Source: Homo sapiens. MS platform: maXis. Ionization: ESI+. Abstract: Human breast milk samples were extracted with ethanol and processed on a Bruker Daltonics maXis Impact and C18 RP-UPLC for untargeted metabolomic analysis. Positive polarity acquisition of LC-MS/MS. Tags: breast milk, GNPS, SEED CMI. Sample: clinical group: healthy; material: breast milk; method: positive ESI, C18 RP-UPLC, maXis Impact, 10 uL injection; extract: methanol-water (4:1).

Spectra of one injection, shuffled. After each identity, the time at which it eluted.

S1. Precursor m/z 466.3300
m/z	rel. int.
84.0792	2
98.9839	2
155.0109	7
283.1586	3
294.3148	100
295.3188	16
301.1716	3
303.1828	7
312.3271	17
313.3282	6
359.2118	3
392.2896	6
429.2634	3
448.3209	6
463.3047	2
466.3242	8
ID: Ion C23H49NO6P+, likely [M+H]+ of C23H48NO6P; structure open. It comes off at 7.3 min.
Fragment ions: 155.0109 = C3H8O5P+; 294.3148 = C20H40N+ loss of C3H9O6P; 312.3271 = C20H42NO+ loss of C3H7O5P; 392.2896 = C20H43NO4P+ loss of C3H6O2; 466.3242 = precursor
Possible structures for C23H48NO6P [M+H]+ (probability): CCCCCCCCC=CCCCCCCCCNCCOP(=O)(O)OCC(O)CO (in silico), p=0.09; not listed, p=0.91

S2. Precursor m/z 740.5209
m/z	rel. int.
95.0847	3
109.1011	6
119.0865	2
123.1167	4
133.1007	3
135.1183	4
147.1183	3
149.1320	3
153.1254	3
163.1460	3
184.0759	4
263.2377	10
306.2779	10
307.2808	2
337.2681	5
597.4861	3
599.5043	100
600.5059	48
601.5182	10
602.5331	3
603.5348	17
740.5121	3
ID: [M+H]+ of PE 36:4, C41H74NO8P (rule-based lipid annotation). It comes off at 12.1 min.
Fragment ions: 109.1011 = C8H13+; 263.2377 = C18H31O+; 306.2779 = C20H36NO+; 599.5043 = C39H67O4+ loss of C2H8NO4P; 601.5182 = C39H69O4+ loss of C2H6NO4P; 603.5348 = C39H71O4+ loss of C2H4NO4P; 740.5121 = precursor

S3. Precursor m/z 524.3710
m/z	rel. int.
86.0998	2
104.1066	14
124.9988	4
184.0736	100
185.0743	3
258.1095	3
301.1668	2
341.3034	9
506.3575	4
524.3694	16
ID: Fragments are those of a lysophosphatidylcholine. Mass fits LPC 18:0, C26H54NO7P, as [M+H]+. It comes off at 7.2 min.
Fragment ions: 104.1066 = C5H14NO+; 124.9988 = C2H6O4P+; 184.0736 = C5H15NO4P+; 341.3034 = C21H41O3+ loss of C5H14NO4P; 506.3575 = C26H53NO6P+ loss of H2O; 524.3694 = precursor

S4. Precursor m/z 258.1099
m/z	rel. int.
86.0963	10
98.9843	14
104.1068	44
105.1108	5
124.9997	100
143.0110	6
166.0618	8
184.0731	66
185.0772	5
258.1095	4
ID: [M+H]+ of Glycero-3-phosphocholine (C8H20NO6P); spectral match. OCC(O)COP(=O)([O-])OCC[N+](C)(C)C. It comes off at 0.3 min.
Fragment ions: 86.0963 = C5H12N+ loss of C3H9O6P; 98.9843 = H4O4P+ loss of C8H17NO2; 104.1068 = C5H14NO+ choline; 124.9997 = C2H6O4P+ loss of C6H15NO2; 166.0618 = C5H13NO3P+ loss of C3H8O3; 184.0731 = C5H15NO4P+ phosphocholine head group; 258.1095 = precursor

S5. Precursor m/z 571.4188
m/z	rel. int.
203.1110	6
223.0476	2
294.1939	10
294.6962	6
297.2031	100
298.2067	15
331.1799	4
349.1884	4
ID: Ion formula C30H60NaO8+; adduct and structure open. Likely class: Glycerolipids. It comes off at 6.4 min.
Fragment ions: 297.2031 = C15H30NaO4+

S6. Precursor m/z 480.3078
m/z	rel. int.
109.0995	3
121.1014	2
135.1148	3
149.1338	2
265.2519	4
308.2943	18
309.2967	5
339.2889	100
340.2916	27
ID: Level 3: LPE 18:1 | C23H46NO7P | [M+H]+. It comes off at 6.6 min.
Fragment ions: 308.2943 = C20H38NO+ loss of C3H9O6P; 339.2889 = C21H39O3+ loss of C2H8NO4P

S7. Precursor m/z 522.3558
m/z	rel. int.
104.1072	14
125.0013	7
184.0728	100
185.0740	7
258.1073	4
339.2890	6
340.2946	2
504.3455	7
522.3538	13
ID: [M+H]+ of LPC 18:1, C26H52NO7P (rule-based lipid annotation). It comes off at 6.7 min.
Fragment ions: 104.1072 = C5H14NO+; 184.0728 = C5H15NO4P+; 339.2890 = C21H39O3+ loss of C5H14NO4P; 504.3455 = C26H51NO6P+ loss of H2O; 522.3538 = precursor

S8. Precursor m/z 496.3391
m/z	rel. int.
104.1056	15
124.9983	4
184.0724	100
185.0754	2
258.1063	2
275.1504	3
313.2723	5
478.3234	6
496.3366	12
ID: [M+H]+ of LPC 16:0, C24H50NO7P (rule-based lipid annotation). Branching and the place of the chain on the backbone are not determined. It comes off at 6.6 min.
Fragment ions: 184.0724 = C5H15NO4P+; 313.2723 = C19H37O3+ loss of C5H14NO4P; 496.3366 = precursor

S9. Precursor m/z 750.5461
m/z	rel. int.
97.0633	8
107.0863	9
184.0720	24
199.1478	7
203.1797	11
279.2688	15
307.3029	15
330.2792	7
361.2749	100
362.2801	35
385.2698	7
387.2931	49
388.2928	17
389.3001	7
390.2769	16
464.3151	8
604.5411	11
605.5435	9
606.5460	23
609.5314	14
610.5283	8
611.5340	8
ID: Ion formula C43H77NO7P+; adduct and structure open. Likely class: Glycerophospholipids. It comes off at 9.4 min.
Fragment ions: 184.0720 = C5H15NO4P+; 199.1478 = C15H19+; 203.1797 = C15H23+; 279.2688 = C19H35O+; 330.2792 = C22H36NO+; 385.2698 = C18H42O6P+; 387.2931 = C28H37N+•; 464.3151 = C23H47NO6P+; 606.5460 = C38H72NO4+ loss of C5H5O3P; 610.5283 = C37H73NO3P+ loss of C6H4O4

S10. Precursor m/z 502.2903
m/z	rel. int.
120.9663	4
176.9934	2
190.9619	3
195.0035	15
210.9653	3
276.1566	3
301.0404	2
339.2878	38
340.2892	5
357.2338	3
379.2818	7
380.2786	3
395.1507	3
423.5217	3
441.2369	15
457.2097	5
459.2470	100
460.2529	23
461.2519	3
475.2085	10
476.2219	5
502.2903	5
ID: Tentative: LPE 18:1 (C23H46NO7P, [M+Na]+). It comes off at 6.7 min.
Fragment ions: 195.0035 = C3H9NaO6P+; 379.2818 = C21H40NaO4+ loss of C2H6NO3P; 441.2369 = C21H39NaO6P+ loss of C2H7NO; 459.2470 = C21H41NaO7P+ loss of C2H5N; 502.2903 = precursor

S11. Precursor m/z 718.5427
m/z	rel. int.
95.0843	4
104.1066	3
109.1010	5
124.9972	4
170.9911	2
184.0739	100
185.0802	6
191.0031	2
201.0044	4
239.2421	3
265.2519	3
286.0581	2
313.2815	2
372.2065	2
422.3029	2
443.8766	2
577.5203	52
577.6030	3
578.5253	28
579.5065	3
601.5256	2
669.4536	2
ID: Ion formula C39H77NO8P+; adduct and structure open. Likely class: Glycerophospholipids. It comes off at 8.5 min.
Fragment ions: 109.1010 = C8H13+; 184.0739 = C5H15NO4P+; 577.5203 = C37H69O4+ loss of C2H8NO4P; 578.5253 = C33H73NO4P+ loss of C6H4O4

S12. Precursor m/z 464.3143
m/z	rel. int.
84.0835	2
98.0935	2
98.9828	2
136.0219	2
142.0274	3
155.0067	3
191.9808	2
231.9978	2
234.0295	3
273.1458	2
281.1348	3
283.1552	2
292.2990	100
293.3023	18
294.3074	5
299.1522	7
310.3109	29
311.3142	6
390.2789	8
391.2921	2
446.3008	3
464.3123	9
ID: Ion C23H47NO6P+, likely [M+H]+ of C23H46NO6P; structure open. Likely class: Glycerophospholipids. It comes off at 6.8 min.
Fragment ions: 292.2990 = C20H38N+ loss of C3H9O6P; 310.3109 = C20H40NO+ loss of C3H7O5P; 464.3123 = precursor
Possible structures for C23H46NO6P [M+H]+ (probability): CCCCCC=CCC=CCCCCCCCCNCCOP(=O)(O)OCC(O)CO (in silico), p=0.14; not listed, p=0.86

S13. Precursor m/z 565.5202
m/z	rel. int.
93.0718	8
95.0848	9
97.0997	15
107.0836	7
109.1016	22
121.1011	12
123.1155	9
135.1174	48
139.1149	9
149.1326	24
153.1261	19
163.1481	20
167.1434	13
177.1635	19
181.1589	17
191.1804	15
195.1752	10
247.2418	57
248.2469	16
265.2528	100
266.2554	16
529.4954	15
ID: Ion formula C36H69O4+; adduct and structure open. Likely class: Fatty Acyls. It comes off at 8.5 min.
Fragment ions: 95.0848 = C7H11+; 109.1016 = C8H13+; 121.1011 = C9H13+; 135.1174 = C10H15+; 149.1326 = C11H17+; 153.1261 = C10H17O+; 163.1481 = C12H19+; 167.1434 = C11H19O+; 177.1635 = C13H21+; 181.1589 = C12H21O+; 247.2418 = C18H31+; 265.2528 = C18H33O+; 529.4954 = C36H65O2+ loss of 2 H2O

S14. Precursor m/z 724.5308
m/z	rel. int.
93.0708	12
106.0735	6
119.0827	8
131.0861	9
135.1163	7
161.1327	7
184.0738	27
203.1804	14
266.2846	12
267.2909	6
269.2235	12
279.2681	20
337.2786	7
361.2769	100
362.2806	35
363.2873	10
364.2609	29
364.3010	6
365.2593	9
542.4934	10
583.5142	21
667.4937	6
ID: Ion formula C41H75NO7P+; adduct and structure open. Likely class: Glycerophospholipids. It comes off at 9.2 min.
Fragment ions: 131.0861 = C10H11+; 135.1163 = C10H15+; 161.1327 = C12H17+; 184.0738 = C5H15NO4P+; 266.2846 = C18H36N+; 279.2681 = C19H35O+; 361.2769 = C26H35N+•; 363.2873 = C23H39O3+; 364.3010 = C26H38N+; 542.4934 = C36H64NO2+ loss of C5H11O5P

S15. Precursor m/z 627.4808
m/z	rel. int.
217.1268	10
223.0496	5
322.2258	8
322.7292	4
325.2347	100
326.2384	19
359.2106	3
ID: Ion formula C34H68NaO8+; adduct and structure open. Likely class: Glycerolipids. It comes off at 7.1 min.
